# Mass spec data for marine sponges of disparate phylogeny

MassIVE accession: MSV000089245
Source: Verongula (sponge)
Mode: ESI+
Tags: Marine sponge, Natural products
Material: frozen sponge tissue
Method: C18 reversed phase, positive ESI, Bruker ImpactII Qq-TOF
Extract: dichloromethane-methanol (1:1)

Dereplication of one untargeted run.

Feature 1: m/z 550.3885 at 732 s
mz=86.0968 int=13 "C5H12N+"; mz=104.1074 int=33 "C5H14NO+"; mz=124.9998 int=9 "C2H6O4P+"; mz=184.0732 int=100 "C5H15NO4P+"; mz=185.0768 int=6; mz=285.1445 int=3; mz=367.3200 int=4 "C23H43O3+ (C5H14NO4P lost)"; mz=550.3870 int=70 "C28H57NO7P+ precursor"
Annotation: [M+H]+ of LPC 20:1, C28H56NO7P (rule-based lipid annotation). Double-bond position and branching are not determined.

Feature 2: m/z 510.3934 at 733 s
mz=86.0971 int=11 "C5H12N+"; mz=98.9846 int=3 "H4O4P+"; mz=104.1074 int=77 "C5H14NO+"; mz=105.1106 int=6; mz=124.9999 int=18 "C2H6O4P+"; mz=166.0623 int=6 "C5H13NO3P+"; mz=184.0732 int=40 "C5H15NO4P+"; mz=510.3918 int=100 "C26H57NO6P+ precursor"
Annotation: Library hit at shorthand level: LPC O-18:0 | C26H56NO6P | [M+H]+. Branching and the place of the chain on the backbone are not determined.

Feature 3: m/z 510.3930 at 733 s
mz=86.0968 int=19 "C5H12N+"; mz=104.1072 int=100 "C5H14NO+"; mz=105.1105 int=6; mz=124.9998 int=24 "C2H6O4P+"; mz=166.0625 int=7 "C5H13NO3P+"; mz=184.0730 int=52 "C5H15NO4P+"; mz=185.0767 int=3; mz=510.3909 int=99 "C26H57NO6P+ precursor"
Annotation: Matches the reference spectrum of LPC O-18:0: C26H56NO6P, ion [M+H]+.

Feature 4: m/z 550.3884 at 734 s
mz=86.0971 int=8 "C5H12N+"; mz=104.1073 int=43 "C5H14NO+"; mz=125.0000 int=10 "C2H6O4P+"; mz=184.0731 int=100 "C5H15NO4P+"; mz=185.0771 int=5; mz=285.1461 int=3; mz=550.3857 int=78 "C28H57NO7P+ precursor"
Annotation: Fragments are those of a lysophosphatidylcholine. Mass fits LPC 20:1, C28H56NO7P, as [M+H]+. Double-bond position and branching are not determined.

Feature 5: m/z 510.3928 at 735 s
mz=86.0969 int=18 "C5H12N+"; mz=104.1073 int=89 "C5H14NO+"; mz=105.1106 int=5; mz=124.9999 int=22 "C2H6O4P+"; mz=166.0627 int=7 "C5H13NO3P+"; mz=184.0733 int=48 "C5H15NO4P+"; mz=510.3917 int=100 "C26H57NO6P+ precursor"
Annotation: C26H56NO6P, seen as [M+H]+: LPC O-18:0. The spectrum gives chain length, not branching or attachment site.

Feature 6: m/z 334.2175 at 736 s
mz=105.0704 int=39 "C8H9+"; mz=106.0732 int=5; mz=239.1308 int=3; mz=240.1388 int=4 "C16H18NO+ (C7H10 lost)"; mz=242.1535 int=5 "C16H20NO+ (C7H8 lost)"; mz=332.2028 int=3; mz=334.2163 int=100 "C23H28NO+ precursor"
Annotation: Tentative composition C23H28NO+. (p = 0.68)

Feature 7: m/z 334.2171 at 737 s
mz=95.0862 int=2 "C7H11+"; mz=105.0702 int=42 "C8H9+"; mz=106.0738 int=3; mz=185.1333 int=2 "C14H17+ (C9H11NO lost)"; mz=200.1074 int=2 "C13H14NO+ (C10H14 lost)"; mz=228.1383 int=2 "C15H18NO+ (C8H10 lost)"; mz=230.1539 int=3 "C15H20NO+ (C8H8 lost)"; mz=239.1301 int=3; mz=240.1380 int=3 "C16H18NO+ (C7H10 lost)"; mz=242.1543 int=4 "C16H20NO+ (C7H8 lost)"; mz=304.1688 int=2 "C21H22NO+ (C2H6 lost)"; mz=319.1920 int=2; mz=332.2008 int=3; mz=334.2164 int=100 "C23H28NO+ precursor"
Annotation: Composition C23H28NO+; not identified further. (p = 1.00)

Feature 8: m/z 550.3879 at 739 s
mz=86.0967 int=9 "C5H12N+"; mz=104.1071 int=42 "C5H14NO+"; mz=124.9998 int=9 "C2H6O4P+"; mz=184.0732 int=100 "C5H15NO4P+"; mz=185.0764 int=5; mz=550.3864 int=28 "C28H57NO7P+ precursor"
Annotation: [M+H]+ of LPC 20:1, C28H56NO7P (rule-based lipid annotation).

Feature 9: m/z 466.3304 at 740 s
mz=84.0813 int=6 "C5H10N+"; mz=98.9844 int=5 "H4O4P+"; mz=142.0261 int=3 "C2H9NO4P+"; mz=155.0104 int=6 "C3H8O5P+"; mz=198.0526 int=2 "C5H13NO5P+"; mz=294.3154 int=58 "C20H40N+ (C3H9O6P lost)"; mz=295.3190 int=12; mz=312.3261 int=14 "C20H42NO+ (C3H7O5P lost)"; mz=313.3299 int=3; mz=423.2868 int=3 "C21H44O6P+ (C2H5N lost)"; mz=448.3181 int=6 "C23H47NO5P+ (H2O lost)"; mz=449.3216 int=2; mz=466.3289 int=100 "C23H49NO6P+ precursor"
Annotation: Ion C23H49NO6P+, likely [M+H]+ of C23H48NO6P; structure open. (p = 0.97).
Ranked candidates for C23H48NO6P [M+H]+: CCCCCCCCC=CCCCCCCCCNCCOP(=O)(O)OCC(O)CO (in silico): 0.09 | other: 0.91

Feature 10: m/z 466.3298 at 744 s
mz=84.0812 int=6 "C5H10N+"; mz=98.9845 int=4 "H4O4P+"; mz=142.0260 int=2; mz=155.0103 int=7 "C3H8O5P+"; mz=198.0520 int=2; mz=294.3152 int=60 "C20H40N+ (C3H9O6P lost)"; mz=295.3186 int=13; mz=312.3261 int=15 "C20H42NO+ (C3H7O5P lost)"; mz=313.3290 int=3; mz=423.2867 int=3 "C21H44O6P+ (C2H5N lost)"; mz=448.3180 int=7 "C23H47NO5P+ (H2O lost)"; mz=466.3283 int=100 "C23H49NO6P+ precursor"
Annotation: Ion C23H49NO6P+, likely [M+H]+ of C23H48NO6P; structure open. (p = 0.97).
Ranked candidates for C23H48NO6P [M+H]+: CCCCCCCCC=CCCCCCCCCNCCOP(=O)(O)OCC(O)CO (in silico): 0.09 | other: 0.91

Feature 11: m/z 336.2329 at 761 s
mz=96.0450 int=2 "C5H6NO+"; mz=105.0701 int=34 "C8H9+"; mz=106.0733 int=4; mz=107.0856 int=2 "C8H11+"; mz=200.1068 int=27 "C13H14NO+ (C10H16 lost)"; mz=201.1109 int=4; mz=244.1691 int=3 "C16H22NO+ (C7H8 lost)"; mz=278.8837 int=3; mz=308.2373 int=2 "C22H30N+ (CO lost)"; mz=336.2319 int=100 "C23H30NO+ precursor"
Annotation: Ion C23H30NO+, likely [M+H]+ of C23H29NO; structure open. (p = 0.92).
Ranked candidates for C23H29NO [M+H]+: C=C1CCCC2(C)CC3C(=C(C)C(=O)N3CCc3ccccc3)CC12 (in silico): 0.08 | C=C1C=CCC(C)(C)C1CCC1=CCN(CCc2ccccc2)C1=O (in silico): 0.04 | other: 0.88

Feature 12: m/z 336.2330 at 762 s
mz=93.0702 int=2; mz=96.0443 int=2 "C5H6NO+"; mz=103.0546 int=2; mz=105.0699 int=54 "C8H9+"; mz=106.0734 int=4; mz=107.0855 int=3 "C8H11+"; mz=135.1165 int=3 "C10H15+"; mz=197.9668 int=2; mz=200.1067 int=32 "C13H14NO+ (C10H16 lost)"; mz=201.1100 int=5; mz=232.1692 int=2; mz=244.1696 int=4 "C16H22NO+ (C7H8 lost)"; mz=308.2365 int=3 "C22H30N+ (CO lost)"; mz=336.2315 int=100 "C23H30NO+ precursor"
Annotation: Ion C23H30NO+, likely [M+H]+ of C23H29NO; structure open. (p = 0.92).
Ranked candidates for C23H29NO [M+H]+: C=C1CCCC2(C)CC3C(=C(C)C(=O)N3CCc3ccccc3)CC12 (in silico): 0.08 | C=C1C=CCC(C)(C)C1CCC1=CCN(CCc2ccccc2)C1=O (in silico): 0.04 | other: 0.88

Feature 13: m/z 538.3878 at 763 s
mz=86.0970 int=7 "C5H12N+"; mz=104.1072 int=47 "C5H14NO+"; mz=125.0001 int=13 "C2H6O4P+"; mz=184.0730 int=100 "C5H15NO4P+"; mz=185.0764 int=5; mz=538.3857 int=80 "C27H57NO7P+ precursor"
Annotation: [M+H]+ of LPC 19:0, C27H56NO7P (rule-based lipid annotation).

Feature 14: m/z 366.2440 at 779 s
mz=105.0700 int=70 "C8H9+"; mz=106.0731 int=6; mz=230.1169 int=9 "C14H16NO2+ (C10H16 lost)"; mz=334.2162 int=4 "C23H28NO+ (CH4O lost)"; mz=366.2426 int=100 "C24H32NO2+ precursor"
Annotation: Composition C24H32NO2+; not identified further. (p = 0.98)

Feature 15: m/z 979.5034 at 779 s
mz=299.2003 int=10; mz=300.2038 int=5; mz=321.1826 int=20 "C20H26NaO2+"; mz=322.1855 int=5; mz=359.2214 int=6; mz=360.2251 int=4; mz=381.2035 int=37 "C22H30NaO4+"; mz=382.2073 int=8; mz=413.2298 int=6 "C23H34NaO5+"; mz=441.2248 int=29 "C24H34NaO6+"; mz=442.2285 int=8; mz=501.2455 int=100; mz=502.2493 int=26; mz=503.2519 int=5
Annotation: Composition C52H76NaO16+; not identified further. (p = 0.96)

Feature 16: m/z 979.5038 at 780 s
mz=299.2010 int=11 "C20H27O2+"; mz=300.2043 int=5; mz=321.1825 int=21 "C20H26NaO2+"; mz=322.1860 int=4; mz=359.2212 int=5; mz=360.2255 int=5; mz=381.2033 int=40 "C22H30NaO4+"; mz=382.2073 int=9; mz=413.2297 int=6 "C23H34NaO5+"; mz=441.2245 int=31; mz=442.2281 int=8; mz=501.2457 int=100; mz=502.2491 int=28; mz=503.2526 int=5
Annotation: Composition C52H76NaO16+; not identified further. Likely class: Prenol lipids. (p = 0.96)

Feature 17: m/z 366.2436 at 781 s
mz=105.0700 int=69 "C8H9+"; mz=106.0736 int=5; mz=230.1177 int=8 "C14H16NO2+ (C10H16 lost)"; mz=334.2173 int=5 "C23H28NO+ (CH4O lost)"; mz=366.2424 int=100 "C24H32NO2+ precursor"
Annotation: Composition C24H32NO2+; not identified further. (p = 0.98)

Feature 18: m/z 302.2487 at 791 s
mz=96.0446 int=20 "C5H6NO+"; mz=105.0702 int=6 "C8H9+ (C12H23NO lost)"; mz=107.0866 int=4 "C8H11+ (C12H21NO lost)"; mz=110.0602 int=9 "C6H8NO+ (C14H24 lost)"; mz=135.1170 int=3 "C10H15+ (C10H17NO lost)"; mz=166.1229 int=40 "C10H16NO+ (C10H16 lost)"; mz=167.1272 int=6; mz=302.2480 int=100 "C20H32NO+ precursor"
Annotation: Composition C20H32NO+; not identified further. (p = 1.00)

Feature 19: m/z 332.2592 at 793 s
mz=93.0696 int=3 "C7H9+"; mz=105.0700 int=5 "C8H9+"; mz=126.0549 int=5 "C6H8NO2+"; mz=135.1166 int=3 "C10H15+ (C11H19NO2 lost)"; mz=136.0764 int=3 "C8H10NO+ (C13H24O lost)"; mz=137.0829 int=3 "C8H11NO+•"; mz=138.0912 int=4 "C8H12NO+ (C13H22O lost)"; mz=145.1011 int=3 "C11H13+ (C10H21NO2 lost)"; mz=185.1326 int=3 "C14H17+ (C7H17NO2 lost)"; mz=196.1331 int=19 "C11H18NO2+ (C10H16 lost)"; mz=212.1424 int=4; mz=230.1543 int=8 "C15H20NO+ (C6H14O lost)"; mz=300.2319 int=3 "C20H30NO+ (CH4O lost)"; mz=332.2586 int=100 "C21H34NO2+ precursor"
Annotation: Ion C21H34NO2+, likely [M+H]+ of C21H33NO2; structure open. (p = 0.93)

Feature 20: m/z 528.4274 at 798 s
mz=98.0967 int=14 "C6H12N+"; mz=128.0706 int=7 "C6H10NO2+"; mz=144.1024 int=4; mz=234.1336 int=100 "C10H20NO5+"; mz=235.1369 int=10; mz=236.1487 int=10 "C10H22NO5+"; mz=528.4257 int=95 "C30H58NO6+ precursor"
Annotation: LDGTS 20:1, C30H57NO6, [M+H]+; lyso-DGTS or lyso-DGTA betaine lipid by its class-specific fragments.

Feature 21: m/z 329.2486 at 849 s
mz=91.0548 int=16 "C7H7+"; mz=93.0702 int=15 "C7H9+"; mz=95.0860 int=14 "C7H11+"; mz=105.0702 int=14 "C8H9+"; mz=107.0860 int=13 "C8H11+"; mz=109.1018 int=11 "C8H13+"; mz=119.0857 int=16 "C9H11+"; mz=121.1017 int=12 "C9H13+"; mz=131.0858 int=16 "C10H11+ (C12H22O2 lost)"; mz=133.1017 int=12 "C10H13+ (C12H20O2 lost)"; mz=145.1015 int=12 "C11H13+ (C11H20O2 lost)"; mz=239.2367 int=11; mz=313.2741 int=11; mz=329.2476 int=100 "C22H33O2+ precursor"
Annotation: Composition C22H33O2+; not identified further. (p = 1.00)

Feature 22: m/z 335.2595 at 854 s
mz=81.0707 int=4 "C6H9+"; mz=95.0495 int=3 "C6H7O+"; mz=95.0857 int=3 "C7H11+"; mz=109.0651 int=38 "C7H9O+"; mz=110.0678 int=3; mz=133.1012 int=3 "C10H13+"; mz=197.9679 int=3; mz=276.8858 int=3; mz=278.8829 int=3; mz=279.1958 int=8 "C17H27O3+ (C4H8 lost)"; mz=333.2395 int=9; mz=335.2579 int=100 "C21H35O3+ precursor"
Annotation: Composition C21H35O3+; not identified further. (p = 0.99)

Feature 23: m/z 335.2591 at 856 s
mz=81.0703 int=4 "C6H9+"; mz=95.0503 int=3 "C6H7O+"; mz=95.0861 int=4 "C7H11+"; mz=105.0704 int=4 "C8H9+"; mz=107.0861 int=4 "C8H11+"; mz=109.0652 int=51 "C7H9O+"; mz=110.0690 int=3; mz=119.0850 int=3 "C9H11+"; mz=165.1272 int=3 "C11H17O+ (C10H18O2 lost)"; mz=197.9668 int=3; mz=279.1958 int=6 "C17H27O3+ (C4H8 lost)"; mz=317.2480 int=3 "C21H33O2+ (H2O lost)"; mz=333.2401 int=3; mz=335.2581 int=100 "C21H35O3+ precursor"
Annotation: Composition C21H35O3+; not identified further. (p = 0.99)

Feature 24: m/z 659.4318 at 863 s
mz=109.1015 int=100 "C8H13+"; mz=119.0861 int=14 "C9H11+"; mz=127.1118 int=12 "C8H15O+"; mz=133.1016 int=10 "C10H13+"; mz=135.0808 int=13 "C9H11O+"; mz=145.1016 int=11 "C11H13+"; mz=147.0807 int=15 "C10H11O+"; mz=149.0963 int=12 "C10H13O+"; mz=157.1012 int=13 "C12H13+"; mz=161.0963 int=10 "C11H13O+"; mz=213.1277 int=10 "C15H17O+"; mz=581.3987 int=15; mz=641.4199 int=18; mz=659.4307 int=13 "C42H59O6+ precursor"
Annotation: [M+H]+, C42H58O6, C(=CC=C(C)C=CC=C(C)C(=O)CC12OC1(C)CC(O)CC2(C)C)C=C(C)C=CC=C(C)C=C=C1C(C)(C)CC(OC(C)=O)CC1(C)O, Fucoxanthin [level 2]

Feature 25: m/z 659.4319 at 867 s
mz=109.1014 int=100 "C8H13+"; mz=119.0855 int=15 "C9H11+"; mz=127.1118 int=11 "C8H15O+"; mz=135.0804 int=15 "C9H11O+"; mz=145.1012 int=10 "C11H13+"; mz=147.0802 int=16 "C10H11O+"; mz=149.0962 int=12 "C10H13O+"; mz=157.1010 int=13 "C12H13+"; mz=161.0961 int=11 "C11H13O+"; mz=199.1483 int=10 "C15H19+"; mz=213.1274 int=9 "C15H17O+"; mz=581.3979 int=16; mz=641.4193 int=19; mz=659.4291 int=15 "C42H59O6+ precursor"
Annotation: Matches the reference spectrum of Fucoxanthin. Formula C42H58O6, ion [M+H]+, structure CC(=O)OC1CC(C)(C)C(=C=CC(C)=CC=CC(C)=CC=CC=C(C)C=CC=C(C)C(=O)CC23OC2(C)CC(O)CC3(C)C)C(C)(O)C1.

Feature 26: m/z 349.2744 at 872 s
mz=109.0653 int=7 "C7H9O+"; mz=123.0807 int=17 "C8H11O+"; mz=135.0809 int=3; mz=179.1430 int=95 "C12H19O+ (C10H18O2 lost)"; mz=180.1464 int=12; mz=349.2739 int=100 "C22H37O3+ precursor"
Annotation: Composition C22H37O3+; not identified further. (p = 1.00)

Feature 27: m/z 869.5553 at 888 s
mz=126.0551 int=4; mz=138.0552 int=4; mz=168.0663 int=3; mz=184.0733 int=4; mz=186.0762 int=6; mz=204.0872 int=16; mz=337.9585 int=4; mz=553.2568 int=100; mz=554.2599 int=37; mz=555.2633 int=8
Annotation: Unassigned.

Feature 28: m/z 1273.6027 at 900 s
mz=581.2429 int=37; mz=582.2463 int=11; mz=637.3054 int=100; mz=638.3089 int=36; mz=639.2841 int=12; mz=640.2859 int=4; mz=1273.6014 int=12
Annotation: Unknown.

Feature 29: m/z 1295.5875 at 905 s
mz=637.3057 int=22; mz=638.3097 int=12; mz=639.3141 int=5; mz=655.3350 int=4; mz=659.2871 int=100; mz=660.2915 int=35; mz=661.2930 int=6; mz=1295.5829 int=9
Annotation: No confident match or formula.

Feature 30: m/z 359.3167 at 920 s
mz=71.0862 int=8 "C5H11+"; mz=81.0705 int=9 "C6H9+"; mz=85.1020 int=11 "C6H13+"; mz=95.0860 int=24 "C7H11+"; mz=97.1014 int=14 "C7H13+"; mz=109.1014 int=17 "C8H13+"; mz=111.1177 int=9 "C8H15+"; mz=123.1167 int=11 "C9H15+"; mz=137.1326 int=9 "C10H17+"; mz=267.2683 int=72 "C18H35O+ (C3H8O3 lost)"; mz=268.2720 int=13; mz=285.2794 int=10 "C18H37O2+ (C3H6O2 lost)"; mz=341.3054 int=100 "C21H41O3+ (H2O lost)"; mz=342.3087 int=24
Annotation: Tentative: MG 18:0 (C21H42O4, [M+H]+).

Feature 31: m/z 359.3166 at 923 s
mz=71.0863 int=10 "C5H11+"; mz=81.0703 int=11 "C6H9+"; mz=85.1018 int=15 "C6H13+"; mz=95.0860 int=27 "C7H11+"; mz=97.1016 int=15 "C7H13+"; mz=109.1014 int=17 "C8H13+"; mz=111.1172 int=9 "C8H15+"; mz=123.1170 int=10 "C9H15+"; mz=137.1327 int=8 "C10H17+"; mz=267.2681 int=71 "C18H35O+ (C3H8O3 lost)"; mz=268.2716 int=15; mz=285.2788 int=11 "C18H37O2+ (C3H6O2 lost)"; mz=341.3047 int=100 "C21H41O3+ (H2O lost)"; mz=342.3088 int=20
Annotation: Level 3: C21H42O4 | [M+H]+ | MG 18:0 or isomer.

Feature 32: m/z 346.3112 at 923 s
mz=105.0702 int=78 "C8H9+"; mz=106.0738 int=6; mz=122.0967 int=17 "C8H12N+"; mz=346.3101 int=100 "C23H40NO+ precursor"
Annotation: Ion C23H40NO+, likely [M+H]+ of C23H39NO; structure open. Likely class: Fatty Acyls. (p = 1.00).
Ranked candidates for C23H39NO [M+H]+: N-(2-phenylethyl)pentadecanamide, CCCCCCCCCCCCCCC(=O)NCCc1ccccc1: 0.05 | other: 0.95

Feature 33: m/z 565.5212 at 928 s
mz=83.0866 int=11 "C6H11+"; mz=95.0860 int=12 "C7H11+"; mz=97.1019 int=13 "C7H13+"; mz=104.1080 int=11; mz=109.1017 int=9 "C8H13+"; mz=121.1020 int=13 "C9H13+"; mz=135.1172 int=13 "C10H15+"; mz=149.1326 int=10 "C11H17+"; mz=247.2419 int=14 "C18H31+"; mz=265.2526 int=100 "C18H33O+"; mz=266.2552 int=20; mz=283.2632 int=80 "C18H35O2+"; mz=284.2679 int=13; mz=529.4964 int=11 "C36H65O2+ (2 H2O lost)"
Annotation: Composition C36H69O4+; not identified further. (p = 1.00)
